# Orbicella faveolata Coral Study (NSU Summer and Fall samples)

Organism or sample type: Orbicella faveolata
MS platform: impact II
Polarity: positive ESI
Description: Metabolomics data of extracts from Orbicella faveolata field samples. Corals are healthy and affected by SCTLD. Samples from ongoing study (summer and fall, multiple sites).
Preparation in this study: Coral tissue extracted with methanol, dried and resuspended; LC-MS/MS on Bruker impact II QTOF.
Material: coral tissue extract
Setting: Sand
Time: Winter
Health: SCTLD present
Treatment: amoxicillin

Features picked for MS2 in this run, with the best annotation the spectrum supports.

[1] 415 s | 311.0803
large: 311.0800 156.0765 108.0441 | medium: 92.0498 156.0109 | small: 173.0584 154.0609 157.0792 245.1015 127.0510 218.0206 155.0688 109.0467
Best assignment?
C12H14N4O4S, seen as [M+H]+. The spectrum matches Sulfadimethoxine, COc1cc(NS(=O)(=O)c2ccc(N)cc2)nc(OC)n1 (MSI level 2). Could also be Sulfadoxine (COc1ncnc(NS(=O)(=O)c2ccc(N)cc2)c1OC).
Peaks:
92.0498 C6H6N+
108.0441 C6H6NO+
127.0510 C5H7N2O2+
154.0609 C6H8N3O2+
156.0109 C6H6NO2S+
156.0765 C6H10N3O2+
173.0584 C9H7N3O+•
311.0800 C12H15N4O4S+ precursor

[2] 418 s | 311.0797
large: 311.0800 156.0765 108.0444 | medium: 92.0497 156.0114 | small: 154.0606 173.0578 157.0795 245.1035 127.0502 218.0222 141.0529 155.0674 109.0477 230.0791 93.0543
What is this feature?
Sulfadimethoxine, C12H14N4O4S, [M+H]+, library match (level 2). SMILES COc1cc(NS(=O)(=O)c2ccc(N)cc2)nc(OC)n1 Could also be Sulfadoxine (COc1ncnc(NS(=O)(=O)c2ccc(N)cc2)c1OC).
Peaks:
92.0497 C6H6N+
108.0444 C6H6NO+
127.0502 C5H7N2O2+
154.0606 C6H8N3O2+
156.0114 C6H6NO2S+
156.0765 C6H10N3O2+
218.0222 C6H8N3O4S+
245.1035 C12H13N4O2+
311.0800 C12H15N4O4S+ precursor

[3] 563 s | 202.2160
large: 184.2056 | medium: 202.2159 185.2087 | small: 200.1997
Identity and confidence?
The ion is C12H28NO+.
Peaks:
184.2056 C12H26N+
202.2159 C12H28NO+ precursor
Chance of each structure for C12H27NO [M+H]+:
1-aminododecan-2-ol, CCCCCCCCCCC(O)CN, p=12%
12-aminododecan-1-ol, NCCCCCCCCCCCCO, p=5%
other, p=83%

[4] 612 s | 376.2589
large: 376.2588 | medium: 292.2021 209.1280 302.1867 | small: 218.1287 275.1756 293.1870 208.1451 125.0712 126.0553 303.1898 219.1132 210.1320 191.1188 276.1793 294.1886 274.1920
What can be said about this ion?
The ion is C21H34N3O3+.
Peaks:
125.0712 C6H9N2O+
126.0553 C6H8NO2+
191.1188 C11H15N2O+
208.1451 C11H18N3O+
209.1280 C11H17N2O2+
218.1287 C12H16N3O+
219.1132 C12H15N2O2+
274.1920 C16H24N3O+
275.1756 C16H23N2O2+
292.2021 C16H26N3O2+
293.1870 C16H25N2O3+
302.1867 C17H24N3O2+
376.2588 C21H34N3O3+ precursor

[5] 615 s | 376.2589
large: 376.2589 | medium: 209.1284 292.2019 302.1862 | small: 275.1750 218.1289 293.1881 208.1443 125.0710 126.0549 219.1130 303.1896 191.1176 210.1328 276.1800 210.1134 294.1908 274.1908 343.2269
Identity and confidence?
The ion is C21H34N3O3+. Class: Benzene and substituted derivatives.
Peaks:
125.0710 C6H9N2O+
126.0549 C6H8NO2+
191.1176 C11H15N2O+
208.1443 C11H18N3O+
209.1284 C11H17N2O2+
210.1134 C11H16NO3+
218.1289 C12H16N3O+
219.1130 C12H15N2O2+
274.1908 C16H24N3O+
275.1750 C16H23N2O2+
292.2019 C16H26N3O2+
293.1881 C19H23N3+•
302.1862 C17H24N3O2+
376.2589 C21H34N3O3+ precursor

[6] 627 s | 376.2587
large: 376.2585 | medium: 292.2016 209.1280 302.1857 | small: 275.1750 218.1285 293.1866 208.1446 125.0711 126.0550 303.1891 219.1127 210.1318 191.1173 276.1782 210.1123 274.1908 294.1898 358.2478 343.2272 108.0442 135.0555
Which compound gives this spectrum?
The ion is C21H34N3O3+. Class: Benzene and substituted derivatives.
Peaks:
125.0711 C6H9N2O+
126.0550 C6H8NO2+
191.1173 C11H15N2O+
208.1446 C11H18N3O+
209.1280 C11H17N2O2+
210.1123 C11H16NO3+
218.1285 C12H16N3O+
219.1127 C12H15N2O2+
274.1908 C16H24N3O+
275.1750 C16H23N2O2+
292.2016 C16H26N3O2+
293.1866 C16H25N2O3+
302.1857 C17H24N3O2+
376.2585 C21H34N3O3+ precursor

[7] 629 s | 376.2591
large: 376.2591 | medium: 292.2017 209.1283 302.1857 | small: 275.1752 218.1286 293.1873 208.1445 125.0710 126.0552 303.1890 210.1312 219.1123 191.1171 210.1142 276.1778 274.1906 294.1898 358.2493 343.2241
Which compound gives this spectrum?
The ion is C21H34N3O3+. Class: Benzene and substituted derivatives.
Peaks:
125.0710 C6H9N2O+
126.0552 C6H8NO2+
191.1171 C11H15N2O+
208.1445 C11H18N3O+
209.1283 C11H17N2O2+
218.1286 C12H16N3O+
219.1123 C12H15N2O2+
274.1906 C16H24N3O+
275.1752 C16H23N2O2+
292.2017 C16H26N3O2+
302.1857 C17H24N3O2+
376.2591 C21H34N3O3+ precursor

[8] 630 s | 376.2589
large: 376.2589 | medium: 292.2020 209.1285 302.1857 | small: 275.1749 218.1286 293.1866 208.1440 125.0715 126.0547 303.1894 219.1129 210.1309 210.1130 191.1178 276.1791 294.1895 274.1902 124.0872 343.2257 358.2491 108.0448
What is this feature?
The ion is C21H34N3O3+.
Peaks:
125.0715 C6H9N2O+
126.0547 C6H8NO2+
191.1178 C11H15N2O+
208.1440 C11H18N3O+
209.1285 C11H17N2O2+
210.1130 C11H16NO3+
218.1286 C12H16N3O+
219.1129 C12H15N2O2+
275.1749 C16H23N2O2+
292.2020 C16H26N3O2+
293.1866 C16H25N2O3+
302.1857 C17H24N3O2+
376.2589 C21H34N3O3+ precursor

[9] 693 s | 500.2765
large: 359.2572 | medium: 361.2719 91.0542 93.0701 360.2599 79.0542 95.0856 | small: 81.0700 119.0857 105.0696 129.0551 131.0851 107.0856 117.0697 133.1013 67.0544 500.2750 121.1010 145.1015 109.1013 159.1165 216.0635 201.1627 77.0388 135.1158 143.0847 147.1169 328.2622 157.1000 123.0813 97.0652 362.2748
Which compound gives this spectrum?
[M+H]+ of LPE 20:5, C25H42NO7P (rule-based lipid annotation). Double-bond position and branching are not determined.
Peaks:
67.0544 C5H7+
79.0542 C6H7+
81.0700 C6H9+
91.0542 C7H7+
93.0701 C7H9+
95.0856 C7H11+
105.0696 C8H9+
107.0856 C8H11+
109.1013 C8H13+
117.0697 C9H9+
119.0857 C9H11+
121.1010 C9H13+
129.0551 C6H9O3+
131.0851 C10H11+
133.1013 C10H13+
145.1015 C11H13+
359.2572 C23H35O3+
500.2750 C25H43NO7P+ precursor

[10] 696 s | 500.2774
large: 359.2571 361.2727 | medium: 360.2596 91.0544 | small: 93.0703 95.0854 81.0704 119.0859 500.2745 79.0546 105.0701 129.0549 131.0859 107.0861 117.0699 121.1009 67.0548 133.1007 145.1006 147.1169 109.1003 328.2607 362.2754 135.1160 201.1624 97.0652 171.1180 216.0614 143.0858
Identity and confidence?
Level 3: LPE 20:5 | C25H42NO7P | [M+H]+. Double-bond position and branching are not determined.
Peaks:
67.0548 C5H7+
79.0546 C6H7+
81.0704 C6H9+
91.0544 C7H7+
93.0703 C7H9+
95.0854 C7H11+
105.0701 C8H9+
107.0861 C8H11+
117.0699 C9H9+
119.0859 C9H11+
121.1009 C9H13+
129.0549 C6H9O3+
131.0859 C10H11+
133.1007 C10H13+
145.1006 C11H13+
359.2571 C23H35O3+
361.2727 C23H37O3+
500.2745 C25H43NO7P+ precursor

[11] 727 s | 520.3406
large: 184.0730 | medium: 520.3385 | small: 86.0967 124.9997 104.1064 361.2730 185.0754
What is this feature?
Lipid: LPC 18:2 (C26H50NO7P, [M+H]+).
Peaks:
86.0967 C5H12N+
104.1064 C5H14NO+
124.9997 C2H6O4P+
184.0730 C5H15NO4P+
361.2730 C23H37O3+
520.3385 C26H51NO7P+ precursor

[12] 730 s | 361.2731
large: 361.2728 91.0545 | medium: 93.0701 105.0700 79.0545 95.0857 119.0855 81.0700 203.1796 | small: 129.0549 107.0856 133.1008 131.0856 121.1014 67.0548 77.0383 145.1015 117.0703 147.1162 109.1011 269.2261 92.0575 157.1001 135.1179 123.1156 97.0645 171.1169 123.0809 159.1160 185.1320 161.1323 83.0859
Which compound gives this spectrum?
The ion is C23H37O3+.
Peaks:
67.0548 C5H7+
77.0383 C6H5+
79.0545 C6H7+
81.0700 C6H9+
83.0859 C6H11+
91.0545 C7H7+
93.0701 C7H9+
95.0857 C7H11+
97.0645 C6H9O+
105.0700 C8H9+
107.0856 C8H11+
109.1011 C8H13+
117.0703 C9H9+
119.0855 C9H11+
121.1014 C9H13+
123.0809 C8H11O+
129.0549 C6H9O3+
131.0856 C10H11+
133.1008 C10H13+
145.1015 C11H13+
147.1162 C11H15+
159.1160 C12H15+
161.1323 C12H17+
171.1169 C13H15+
185.1320 C14H17+
203.1796 C15H23+
269.2261 C20H29+
361.2728 C23H37O3+ precursor

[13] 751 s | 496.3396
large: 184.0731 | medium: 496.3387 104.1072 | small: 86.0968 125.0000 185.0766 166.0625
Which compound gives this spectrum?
lysophosphatidylcholine; LPC 16:0; C24H50NO7P; [M+H]+.
Peaks:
86.0968 C5H12N+
104.1072 C5H14NO+
125.0000 C2H6O4P+
184.0731 C5H15NO4P+
496.3387 C24H51NO7P+ precursor

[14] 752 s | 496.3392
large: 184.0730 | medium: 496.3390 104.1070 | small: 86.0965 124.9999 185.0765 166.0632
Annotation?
[M+H]+ of LPC 16:0, C24H50NO7P (rule-based lipid annotation). The spectrum gives chain length, not branching or attachment site.
Peaks:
86.0965 C5H12N+
104.1070 C5H14NO+
124.9999 C2H6O4P+
184.0730 C5H15NO4P+
496.3390 C24H51NO7P+ precursor

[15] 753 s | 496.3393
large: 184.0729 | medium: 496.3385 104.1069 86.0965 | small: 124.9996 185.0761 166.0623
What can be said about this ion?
Lipid: LPC 16:0 (C24H50NO7P, [M+H]+).
Peaks:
86.0965 C5H12N+
104.1069 C5H14NO+
124.9996 C2H6O4P+
184.0729 C5H15NO4P+
496.3385 C24H51NO7P+ precursor

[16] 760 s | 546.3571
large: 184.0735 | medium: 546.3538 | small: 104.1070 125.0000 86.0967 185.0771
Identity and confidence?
Level 3: LPC 20:3 | C28H52NO7P | [M+H]+. The chain is known only by its carbons and double bonds.
Peaks:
86.0967 C5H12N+
104.1070 C5H14NO+
125.0000 C2H6O4P+
184.0735 C5H15NO4P+
546.3538 C28H53NO7P+ precursor

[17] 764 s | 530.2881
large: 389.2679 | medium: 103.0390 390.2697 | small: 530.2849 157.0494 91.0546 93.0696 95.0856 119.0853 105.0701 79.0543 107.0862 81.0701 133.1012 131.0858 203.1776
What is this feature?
The ion is C26H45NO8P+.
Peaks:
79.0543 C6H7+
81.0701 C6H9+
91.0546 C7H7+
93.0696 C7H9+
95.0856 C7H11+
103.0390 C4H7O3+
105.0701 C8H9+
107.0862 C8H11+
119.0853 C9H11+
131.0858 C10H11+
133.1012 C10H13+
157.0494 C7H9O4+
389.2679 C24H37O4+
530.2849 C26H45NO8P+ precursor

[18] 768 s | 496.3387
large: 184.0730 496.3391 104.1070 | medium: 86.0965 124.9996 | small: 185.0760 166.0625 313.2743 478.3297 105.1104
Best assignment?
lysophosphatidylcholine; LPC 16:0; C24H50NO7P; [M+H]+. The spectrum gives chain length, not branching or attachment site.
Peaks:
86.0965 C5H12N+
104.1070 C5H14NO+
124.9996 C2H6O4P+
166.0625 C5H13NO3P+
184.0730 C5H15NO4P+
496.3391 C24H51NO7P+ precursor
